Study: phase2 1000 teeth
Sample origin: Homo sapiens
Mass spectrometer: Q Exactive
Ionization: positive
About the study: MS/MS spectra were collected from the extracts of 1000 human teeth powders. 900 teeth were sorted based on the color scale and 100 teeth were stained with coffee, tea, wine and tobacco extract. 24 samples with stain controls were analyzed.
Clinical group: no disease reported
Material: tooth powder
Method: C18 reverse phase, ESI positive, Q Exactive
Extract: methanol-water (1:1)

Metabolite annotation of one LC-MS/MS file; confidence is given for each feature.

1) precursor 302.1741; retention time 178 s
302.174:100[C18H24NO3+ precursor] 226.122:43[C15H16NO+] 257.140:25[C16H19NO2+•] 284.164:19[C18H22NO2+] 164.107:7[C10H14NO+] 240.138:5[C16H18NO+] 119.085:5[C9H11+] 151.099:5[C9H13NO+•] 120.081:4[C8H10N+] 146.096:3[C10H12N+] 122.060:3[C7H8NO+] 133.088:2 134.060:2[C8H8NO+] 258.148:2[C16H20NO2+]
Result: C18H24NO3+; most likely C18H23NO3 as [M+H]+. No structure assigned. (p = 0.97)

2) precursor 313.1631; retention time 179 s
105.033:100[C7H5O+] 179.070:89[C10H11O3+] 295.153:34[C16H23O5+] 313.162:26[C16H25O6+ precursor] 99.080:25[C6H11O+] 117.091:13[C6H13O2+] 81.070:11[C6H9+] 123.044:8[C7H7O2+] 221.117:5[C13H17O3+] 173.117:5[C9H17O3+] 79.054:3
Result: C16H25O6+ fits the precursor and fragments; [M+H]+ of C16H24O6. Structure not assigned.

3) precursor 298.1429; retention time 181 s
298.143:100[C18H20NO3+ precursor] 281.117:70[C18H17O3+] 227.070:47[C14H11O3+] 105.033:32[C7H5O+] 167.034:17 280.096:12 113.060:6[C6H9O2+] 85.065:5[C5H9O+] 149.023:5[C8H5O3+] 203.070:5[C12H11O3+] 239.070:4[C15H11O3+] 114.063:4 86.096:3[C5H12N+] 236.070:3[C15H10NO2+]
Result: Composition C18H20NO3+; not identified further. (p = 0.94)

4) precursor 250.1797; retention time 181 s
194.117:100[C11H16NO2+] 176.107:54[C11H14NO+] 134.096:21[C9H12N+] 250.180:18[C15H24NO2+ precursor] 152.107:17[C9H14NO+] 158.096:16 81.070:8[C6H9+] 132.081:5[C9H10N+] 120.080:5[C8H10N+] 151.099:5 188.106:3 133.088:3 148.112:3
Result: C15H24NO2+; most likely C15H23NO2 as [M+H]+. No structure assigned. (p = 0.97)

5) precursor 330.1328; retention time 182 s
149.060:100[C9H9O2+] 330.132:26[C18H20NO5+ precursor] 105.033:25[C7H5O+] 312.122:21[C18H18NO4+] 192.102:18[C11H14NO2+] 208.097:17[C11H14NO3+] 178.086:4[C10H12NO2+] 190.086:3 100.112:3 93.070:3
Result: C18H20NO5+; most likely C18H19NO5 as [M+H]+. No structure assigned. Likely class: Benzene and substituted derivatives. (p = 0.89)

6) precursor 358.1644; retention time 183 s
227.070:100[C14H11O3+] 132.102:38[C6H14NO2+] 167.034:37[C8H7O4+] 86.096:24[C5H12N+] 149.023:14[C8H5O3+]
Result: Composition C20H24NO5+; not identified further. (p = 0.97)

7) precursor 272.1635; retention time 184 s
272.164:100[C17H22NO2+ precursor] 196.112:20[C14H14N+] 254.154:17[C17H20NO+] 227.130:15[C15H17NO+•] 210.127:10[C15H16N+] 209.120:10[C15H15N+•] 99.044:6[C5H7O2+] 228.138:5[C15H18NO+] 237.112:3 113.060:3[C6H9O2+] 208.112:2[C15H14N+] 195.104:2[C14H13N+•] 236.143:2[C17H18N+] 183.104:1
Result: C17H22NO2+; most likely C17H21NO2 as [M+H]+. No structure assigned. (p = 0.97)

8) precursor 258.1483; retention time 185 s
258.148:100[C16H20NO2+ precursor] 240.138:16[C16H18NO+] 213.115:15[C14H15NO+•] 223.112:7[C16H15O+] 214.122:5[C14H16NO+] 225.115:5[C15H15NO+•] 133.088:5 210.091:4[C14H12NO+] 197.096:2[C14H13O+] 195.117:2[C15H15+] 211.099:1 107.073:1 196.112:1[C14H14N+] 120.081:1[C8H10N+]
Result: C16H20NO2+; most likely C16H19NO2 as [M+H]+. No structure assigned. (p = 0.99)

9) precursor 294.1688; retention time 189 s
216.138:100[C14H18NO+] 276.099:46 294.166:28 276.159:21[C16H22NO3+] 234.148:11[C14H20NO2+] 176.107:10[C11H14NO+] 232.073:10 172.112:4
Result: Composition C16H24NO4+; not identified further. (p = 0.94)

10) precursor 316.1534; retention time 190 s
254.117:100[C16H16NO2+] 105.033:68[C7H5O+] 150.091:30[C9H12NO+] 149.059:20[C9H9O2+] 316.153:14[C18H22NO4+ precursor] 194.117:7[C11H16NO2+] 132.080:4
Result: C18H22NO4+; most likely C18H21NO4 as [M+H]+. No structure assigned. (p = 0.80)

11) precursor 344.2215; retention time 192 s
344.222:100[C21H30NO3+ precursor] 268.169:19[C18H22NO+] 105.033:15[C7H5O+] 299.188:11[C19H25NO2+•] 136.076:8[C8H10NO+] 226.122:6[C15H16NO+] 326.211:6[C21H28NO2+] 266.154:4[C18H20NO+] 300.195:3[C19H26NO2+] 204.102:2[C12H14NO2+] 268.134:2 281.177:2[C19H23NO+•] 252.138:2 240.138:2[C16H18NO+]
Result: C21H30NO3+; most likely C21H29NO3 as [M+H]+. No structure assigned. (p = 0.95)

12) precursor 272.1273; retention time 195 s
149.060:100[C9H9O2+] 150.091:72[C9H12NO+] 105.033:38[C7H5O+] 272.126:12[C16H18NO3+ precursor] 132.081:7[C9H10N+] 135.068:3
Result: C16H18NO3+; most likely C16H17NO3 as [M+H]+. No structure assigned. Likely class: Benzene and substituted derivatives. (p = 0.99)

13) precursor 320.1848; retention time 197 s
320.185:100[C18H26NO4+ precursor] 190.122:61[C12H16NO+] 134.096:21[C9H12N+] 302.174:17[C18H24NO3+] 188.107:16[C12H14NO+] 172.112:10[C12H14N+] 274.143:9[C16H20NO3+] 152.107:8[C9H14NO+] 81.070:5[C6H9+] 146.096:5[C10H12N+] 145.088:5 144.081:5[C10H10N+] 120.081:4[C8H10N+] 162.091:4[C10H12NO+]
Result: Composition C18H26NO4+; not identified further. (p = 0.98)

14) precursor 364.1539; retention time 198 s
227.070:100[C14H11O3+] 113.060:51[C6H9O2+] 167.034:41[C8H7O4+] 138.091:34[C8H12NO+] 364.148:22 173.081:11[C8H13O4+] 120.081:10[C8H10N+] 149.023:7[C8H5O3+] 346.208:4
Result: Composition C22H22NO4+; not identified further. Likely class: Benzene and substituted derivatives. (p = 0.95)

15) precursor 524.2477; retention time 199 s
209.117:100[C12H17O3+] 135.080:69[C9H11O+] 173.096:63[C12H13O+] 339.143:11[C17H23O7+] 191.106:6[C12H15O2+] 321.133:6[C17H21O6+] 269.138:5[C14H21O5+] 241.144:4[C13H21O4+] 103.039:4 113.060:4 205.071:4 133.065:4 107.049:3
Result: C26H38NO10+; most likely C26H34O10 as [M+NH4]+. No structure assigned. Likely class: Benzene and substituted derivatives. (p = 0.97)

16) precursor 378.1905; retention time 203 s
193.086:100[C11H13O3+] 179.107:67[C11H15O2+] 135.080:19[C9H11O+] 343.190:17 161.096:9[C11H13O+] 152.107:8[C9H14NO+] 209.117:8[C12H17O3+] 227.070:5
Result: C20H28NO6+; most likely C20H24O6 as [M+NH4]+. No structure assigned. (p = 0.94).
Candidates for C20H24O6 [M+NH4]+, with the chance of each: 0.21 CC(C)(c1ccc(OCC(=O)O)cc1)c1ccc(OCC(O)CO)cc1 (in silico); 0.79 other

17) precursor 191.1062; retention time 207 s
119.049:100[C8H7O+] 161.096:57[C11H13O+] 173.096:16[C12H13O+] 131.049:13[C9H7O+] 91.054:12[C7H7+] 191.106:7[C12H15O2+ precursor] 159.080:4 145.065:4 149.060:3
Result: Composition C12H15O2+; not identified further. (p = 1.00)

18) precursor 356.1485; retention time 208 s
216.102:100[C13H14NO2+] 105.033:31[C7H5O+] 234.112:27[C13H16NO3+] 172.112:8[C12H14N+] 188.107:6[C12H14NO+] 206.117:4[C12H16NO2+]
Result: Composition C20H22NO5+; not identified further. (p = 1.00)

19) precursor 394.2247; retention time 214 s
216.138:100[C14H18NO+] 277.216:87 359.188:76[C18H31O5S+] 81.070:64[C6H9+] 95.085:60[C7H11+] 279.231:51 109.101:41[C8H13+] 394.224:38[C18H36NO6S+ precursor] 93.070:31[C7H9+] 121.101:31[C9H13+] 135.117:28[C10H15+] 107.085:28[C8H11+] 149.132:24[C11H17+] 161.096:23[C11H13O+]
Result: Composition C18H36NO6S+; not identified further. (p = 0.97)

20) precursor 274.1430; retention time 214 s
274.143:100[C16H20NO3+ precursor] 120.081:83[C8H10N+] 151.099:81[C9H13NO+•] 229.109:30[C14H15NO2+•] 135.080:27[C9H11O+] 166.086:15[C9H12NO2+] 133.089:8 136.076:7[C8H10NO+] 123.044:6[C7H7O2+] 214.087:6[C13H12NO2+] 256.133:6[C16H18NO2+] 148.076:6[C9H10NO+] 239.164:5 122.060:5[C7H8NO+]
Result: C16H20NO3+; most likely C16H19NO3 as [M+H]+. No structure assigned. (p = 0.98)
